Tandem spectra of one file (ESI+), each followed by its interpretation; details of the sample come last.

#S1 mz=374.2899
67.054   4%, 69.070   4% [C5H9+], 74.024   22% [C2H4NO2+], 81.070   7% [C6H9+],
83.086   4%, 95.086   9% [C7H11+], 97.101   3%, 109.101   4%,
121.101   5%, 135.117   5% [C10H15+], 250.253   48% [C17H32N+], 251.258   4%,
268.264   39% [C17H34NO+], 269.267   4%, 296.258   31% [C18H34NO2+], 297.262   3%,
314.269   100% [C18H36NO3+], 315.272   11%, 374.290   6% [C20H40NO5+ precursor]
ID: C20H40NO5+; most likely C20H39NO5 as [M+H]+. No structure assigned. Likely class: Carboxylic acids and derivatives. Retention 0.7 min.
Possible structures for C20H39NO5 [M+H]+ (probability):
- CCCCCCCCCCCCCC(CC(O)C(N)C(=O)O)OC(C)=O (in silico) 12%
- none of these 88%

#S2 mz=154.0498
58.065   4%, 67.054   5% [C5H7+], 71.013   5% [C3H3O2+], 81.070   4%,
84.044   4% [C4H6NO+], 93.070   5%, 95.049   6% [C6H7O+], 95.086   4%,
107.086   4%, 109.065   4%, 109.101   7%, 111.044   15% [C6H7O2+],
111.080   4%, 112.039   100% [C5H6NO2+], 113.023   7% [C5H5O3+], 113.964   6%,
114.091   4%, 125.060   9%, 126.055   4% [C6H8NO2+], 131.974   4%,
135.080   4%, 154.050   33% [C7H8NO3+ precursor]
ID: The ion is C7H8NO3+. Retention 0.8 min.

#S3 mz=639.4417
58.065   12% [C3H8N+], 60.081   7% [C3H10N+], 86.060   8% [C4H8NO+], 86.096   6% [C5H12N+],
100.112   21% [C6H14N+], 114.055   39% [C5H8NO2+], 157.097   19% [C7H13N2O2+], 175.108   8% [C7H15N2O3+],
194.118   68% [C11H16NO2+], 199.144   10% [C10H19N2O2+], 212.128   12% [C11H18NO3+], 271.165   8% [C13H23N2O4+],
283.165   6% [C14H23N2O4+], 340.223   7% [C17H30N3O4+], 368.255   14% [C19H34N3O4+], 439.292   29% [C22H39N4O5+],
453.307   35% [C23H41N4O5+], 467.286   20% [C23H39N4O6+], 481.302   34% [C24H41N4O6+], 566.391   12% [C29H52N5O6+],
594.386   100% [C30H52N5O7+], 595.388   16%
ID: Ion formula probably C32H59N6O7+. Retention 0.8 min.

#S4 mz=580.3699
58.065   26% [C3H8N+], 70.065   15% [C4H8N+], 86.060   13% [C4H8NO+], 86.096   19% [C5H12N+],
100.112   34% [C6H14N+], 114.055   44% [C5H8NO2+], 143.082   23% [C6H11N2O2+], 184.133   8% [C10H18NO2+],
194.118   100% [C11H16NO2+], 197.128   8% [C10H17N2O2+], 199.144   8% [C10H19N2O2+], 212.128   11% [C11H18NO3+],
241.155   9% [C12H21N2O3+], 257.150   19% [C12H21N2O4+], 326.207   19% [C16H28N3O4+], 354.202   10% [C17H28N3O5+],
425.276   28% [C21H37N4O5+], 439.291   49% [C22H39N4O5+], 453.264   10%, 467.286   33% [C23H39N4O6+],
552.376   24% [C28H50N5O6+], 580.370   45% [C29H50N5O7+ precursor]
ID: The ion is C29H50N5O7+. Likely class: Peptidomimetics. Retention 0.8 min.

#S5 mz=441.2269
109.101   3%, 145.065   3%, 159.080   8% [C11H11O+], 161.096   4% [C11H13O+],
187.075   12% [C12H11O2+], 189.091   3%, 203.106   6% [C13H15O2+], 205.086   7% [C12H13O3+],
215.070   13% [C13H11O3+], 231.101   4% [C14H15O3+], 233.081   11% [C13H13O4+], 249.112   10% [C14H17O4+],
259.096   10% [C15H15O4+], 277.107   89% [C15H17O5+], 278.110   9%, 441.227   100% [C26H33O6+ precursor]
ID: The ion is C26H33O6+. Retention 0.9 min.

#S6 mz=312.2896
262.253   4%, 280.263   100% [C18H34NO+], 281.267   12%, 294.279   15% [C19H36NO+],
312.289   62% [C19H38NO2+ precursor]
ID: The ion is C19H38NO2+. Retention 0.9 min.

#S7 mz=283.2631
57.070   37% [C4H9+], 69.070   25% [C5H9+], 71.086   25% [C5H11+], 81.070   27% [C6H9+],
83.086   27% [C6H11+], 85.101   20% [C6H13+], 89.060   100%, 93.070   13% [C7H9+],
95.086   30% [C7H11+], 97.065   13% [C6H9O+], 97.101   23% [C7H13+], 99.044   13% [C5H7O2+],
107.086   16% [C8H11+], 109.101   22% [C8H13+], 121.101   20%, 125.096   12% [C8H13O+],
133.086   47%, 135.117   18% [C10H15+], 149.132   15% [C11H17+], 247.242   15% [C18H31+],
260.088   47%, 265.144   18%
ID: The ion is C18H35O2+. Retention 1.1 min.

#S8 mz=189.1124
55.055   27% [C4H7+], 69.070   21% [C5H9+], 83.086   100% [C6H11+], 97.101   39% [C7H13+],
105.070   19% [C8H9+], 107.086   21% [C8H11+], 111.081   59% [C7H11O+], 121.008   27%,
125.096   51% [C8H13O+], 139.018   79%, 139.075   22% [C8H11O2+], 142.982   28%,
143.085   21%, 157.086   21% [C8H13O3+], 161.060   19%, 161.096   24%,
162.034   29%, 165.982   28%, 166.987   19%, 167.013   22%,
180.045   43%, 189.112   46% [C9H17O4+ precursor]
ID: The ion is C9H17O4+. Retention 1.4 min.
Possible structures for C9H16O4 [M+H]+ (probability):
- Azelaic acid, O=C(O)CCCCCCCC(=O)O 10%
- none of these 90%

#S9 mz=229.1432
57.070   58% [C4H9+], 67.054   33% [C5H7+], 69.070   39% [C5H9+], 71.049   31% [C4H7O+],
71.086   27% [C5H11+], 81.070   64% [C6H9+], 83.086   46% [C6H11+], 85.065   33% [C5H9O+],
95.086   100% [C7H11+], 97.065   23% [C6H9O+], 97.101   26% [C7H13+], 105.070   25% [C8H9+],
109.101   85% [C8H13+], 119.086   25% [C9H11+], 123.080   24% [C8H11O+], 123.117   25% [C9H15+],
133.101   32% [C10H13+], 147.117   40% [C11H15+], 169.086   27% [C9H13O3+], 175.148   25%,
193.123   26% [C12H17O2+], 229.142   97% [C12H21O4+ precursor]
ID: C12H21O4+; most likely C12H20O4 as [M+H]+. No structure assigned. Retention 1.4 min.

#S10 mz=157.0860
55.055   30% [C4H7+], 58.065   32%, 69.070   76% [C5H9+], 79.054   27% [C6H7+],
81.070   25% [C6H9+], 83.049   21% [C5H7O+], 83.086   32% [C6H11+], 93.070   75% [C7H9+],
95.049   22% [C6H7O+], 95.086   31% [C7H11+], 97.065   100% [C6H9O+], 97.101   32%,
102.091   24%, 111.080   89% [C7H11O+], 112.076   24%, 113.060   25% [C6H9O2+],
115.964   27%, 121.101   24%, 125.003   66%, 139.075   99% [C8H11O2+],
139.112   32%, 157.086   32% [C8H13O3+ precursor]
ID: The ion is C8H13O3+. Retention 1.4 min.

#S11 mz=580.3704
58.066   14% [C3H8N+], 70.065   7% [C4H8N+], 91.057   13%, 114.055   17% [C5H8NO2+],
157.097   24% [C7H13N2O2+], 167.055   7%, 175.108   9% [C7H15N2O3+], 194.118   100% [C11H16NO2+],
212.129   11% [C11H18NO3+], 271.165   10% [C13H23N2O4+], 283.165   4% [C14H23N2O4+], 340.222   9%,
368.255   10% [C19H34N3O4+], 439.294   15%, 453.307   62% [C23H41N4O5+], 454.311   4%,
467.284   8%, 481.302   39% [C24H41N4O6+], 482.307   4%, 552.376   37% [C28H50N5O6+],
553.378   7%, 580.370   64% [C29H50N5O7+ precursor]
ID: Putatively 3-L-Valinedestruxin B (C29H49N5O7, [M+H]+): CCC(C)C1NC(=O)C2CCCN2C(=O)C(CC(C)C)OC(=O)CCNC(=O)C(C)N(C)C(=O)C(C(C)C)NC1=O Stereochemistry is not determined. Compound class: Organic acids and derivatives > Peptidomimetics. Retention 1.5 min.

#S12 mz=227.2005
57.070   76% [C4H9+], 67.054   38% [C5H7+], 69.070   84% [C5H9+], 71.049   48% [C4H7O+],
71.086   39% [C5H11+], 81.070   69% [C6H9+], 83.086   68% [C6H11+], 93.070   47% [C7H9+],
95.086   100% [C7H11+], 97.101   56% [C7H13+], 107.086   60% [C8H11+], 109.101   86% [C8H13+],
121.101   64%, 125.096   38% [C8H13O+], 135.117   52%, 149.132   37% [C11H17+],
167.107   71%, 191.107   40%, 191.180   40% [C14H23+], 209.117   38%,
209.152   45%, 227.200   71% [C14H27O2+ precursor]
ID: C14H27O2+; most likely C14H26O2 as [M+H]+. No structure assigned. Likely class: Fatty Acyls. Retention 1.5 min.

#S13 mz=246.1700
57.070   100% [C4H9+], 69.070   41% [C5H9+], 71.049   41% [C4H7O+], 74.096   41%,
81.070   74% [C6H9+], 83.086   37% [C6H11+], 93.070   47% [C7H9+], 95.085   80% [C7H11+],
99.044   38% [C5H7O2+], 105.033   45% [C7H5O+], 107.086   32% [C8H11+], 109.101   42% [C8H13+],
121.101   37%, 123.080   33% [C8H11O+], 135.117   36% [C10H15+], 145.101   36% [C11H13+],
173.012   65%, 187.075   33%, 189.091   33%, 191.023   78%,
191.107   100%, 204.928   36%
ID: The ion is C12H24NO4+. Retention 1.6 min.

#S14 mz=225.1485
57.070   64% [C4H9+], 67.054   20% [C5H7+], 69.070   25% [C5H9+], 71.049   32% [C4H7O+],
81.070   43% [C6H9+], 83.086   22% [C6H11+], 95.049   20% [C6H7O+], 95.086   56% [C7H11+],
99.044   43% [C5H7O2+], 107.086   20% [C8H11+], 109.065   19% [C7H9O+], 109.101   41% [C8H13+],
119.086   19% [C9H11+], 123.044   76% [C7H7O2+], 123.080   19% [C8H11O+], 123.117   20% [C9H15+],
137.096   20% [C9H13O+], 155.070   23% [C8H11O3+], 165.091   28% [C10H13O2+], 207.101   26%,
207.138   60% [C13H19O2+], 225.148   100% [C13H21O3+ precursor]
ID: C13H21O3+; most likely C13H20O3 as [M+H]+. No structure assigned. Retention 1.7 min.

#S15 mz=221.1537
57.070   83% [C4H9+], 58.065   29%, 95.086   24% [C7H11+], 105.034   25% [C7H5O+],
109.101   23% [C8H13+], 111.080   23% [C7H11O+], 119.049   35% [C8H7O+], 119.086   22% [C9H11+],
133.101   22% [C10H13+], 137.060   28% [C8H9O2+], 161.060   21%, 161.096   100% [C11H13O+],
165.055   71%, 165.091   32% [C10H13O2+], 175.112   41% [C12H15O+], 175.148   24% [C13H19+],
178.123   38%, 179.107   53% [C11H15O2+], 193.159   25% [C13H21O+], 203.070   21%,
203.106   40%, 221.152   75% [C14H21O2+ precursor]
ID: The ion is C14H21O2+. Retention 1.7 min.

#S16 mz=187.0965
55.935   12%, 67.054   16% [C5H7+], 79.054   12% [C6H7+], 81.070   57% [C6H9+],
83.086   16% [C6H11+], 88.022   17%, 95.086   42% [C7H11+], 105.070   12% [C8H9+],
109.101   17% [C8H13+], 113.023   29% [C5H5O3+], 123.080   100% [C8H11O+], 123.117   42%,
123.945   12%, 127.039   14% [C6H7O3+], 133.101   16%, 141.091   28% [C8H13O2+],
151.075   30% [C9H11O2+], 163.940   17%, 164.030   15%, 169.086   19% [C9H13O3+],
181.951   16%, 187.095   22% [C9H15O4+ precursor]
ID: The ion is C9H15O4+. Retention 1.8 min.

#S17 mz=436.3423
57.070   11% [C4H9+], 71.086   23% [C5H11+], 149.023   100% [C8H5O3+], 150.027   3%,
167.034   20% [C8H7O4+], 212.971   3%, 339.076   3%, 383.224   4%,
395.203   3%
ID: C26H46NO4+; most likely C26H42O4 as [M+NH4]+. No structure assigned. Retention 1.9 min.
Possible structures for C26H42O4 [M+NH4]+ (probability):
- Dinonyl phthalate, CCCCCCCCCOC(=O)c1ccccc1C(=O)OCCCCCCCCC 11%
- Octyl decyl phthalate, CCCCCCCCCCOC(=O)c1ccccc1C(=O)OCCCCCCCC 5%
- 1-O-heptyl 2-O-undecyl benzene-1,2-dicarboxylate, CCCCCCCCCCCOC(=O)c1ccccc1C(=O)OCCCCCCC 4%
- bis(2-ethylheptyl) benzene-1,2-dicarboxylate, CCCCCC(CC)COC(=O)c1ccccc1C(=O)OCC(CC)CCCCC 3%
- none of these 77%

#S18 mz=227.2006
55.055   52% [C4H7+], 57.070   81% [C4H9+], 67.054   52% [C5H7+], 69.070   96% [C5H9+],
71.049   49% [C4H7O+], 71.086   44% [C5H11+], 81.070   71% [C6H9+], 83.086   77% [C6H11+],
93.070   59% [C7H9+], 95.086   98% [C7H11+], 97.065   41% [C6H9O+], 97.101   62% [C7H13+],
107.086   70% [C8H11+], 109.101   100% [C8H13+], 121.101   72%, 135.117   65%,
149.133   44% [C11H17+], 167.107   66%, 191.179   43% [C14H23+], 209.117   46%,
209.153   54%, 227.200   79% [C14H27O2+ precursor]
ID: C14H27O2+; most likely C14H26O2 as [M+H]+. No structure assigned. Likely class: Fatty Acyls. Retention 2.0 min.

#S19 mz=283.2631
55.055   20% [C4H7+], 57.070   57% [C4H9+], 69.070   46% [C5H9+], 71.086   44% [C5H11+],
81.070   40% [C6H9+], 83.086   46% [C6H11+], 85.101   28% [C6H13+], 89.060   100%,
95.086   41% [C7H11+], 97.065   24% [C6H9O+], 97.101   40% [C7H13+], 107.086   20% [C8H11+],
109.101   26% [C8H13+], 111.081   18% [C7H11O+], 121.101   25%, 133.086   45%,
135.117   31% [C10H15+], 149.132   24% [C11H17+], 239.149   20%, 247.242   33% [C18H31+],
260.087   56%, 265.253   20% [C18H33O+]
ID: The ion is C18H35O2+. Retention 2.0 min.

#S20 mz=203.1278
55.055   18% [C4H7+], 57.070   9% [C4H9+], 67.054   11% [C5H7+], 69.034   8% [C4H5O+],
69.070   9% [C5H9+], 81.070   15% [C6H9+], 83.086   24% [C6H11+], 97.101   72% [C7H13+],
102.091   12%, 107.086   27% [C8H11+], 123.080   9% [C8H11O+], 125.096   100% [C8H13O+],
135.080   20% [C9H11O+], 139.982   13%, 143.107   9% [C8H15O2+], 153.091   16% [C9H13O2+],
157.122   9% [C9H17O2+], 161.096   39%, 175.075   10%, 175.112   10%,
187.097   10% [C9H15O4+], 203.128   37% [C10H19O4+ precursor]
ID: C10H19O4+; most likely C10H18O4 as [M+H]+. No structure assigned. Retention 2.2 min.
Possible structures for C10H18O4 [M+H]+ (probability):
- COC(=O)CCCCCCCC(=O)O 26%
- Sebacic acid, O=C(O)CCCCCCCCC(=O)O 12%
- none of these 62%

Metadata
Acquired on: Q Exactive
Run type: pooled QC
Method: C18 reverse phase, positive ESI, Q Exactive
Project: Chemical and Genetic Fungal Diversity
Keywords: LCMS, ALTERNARIA
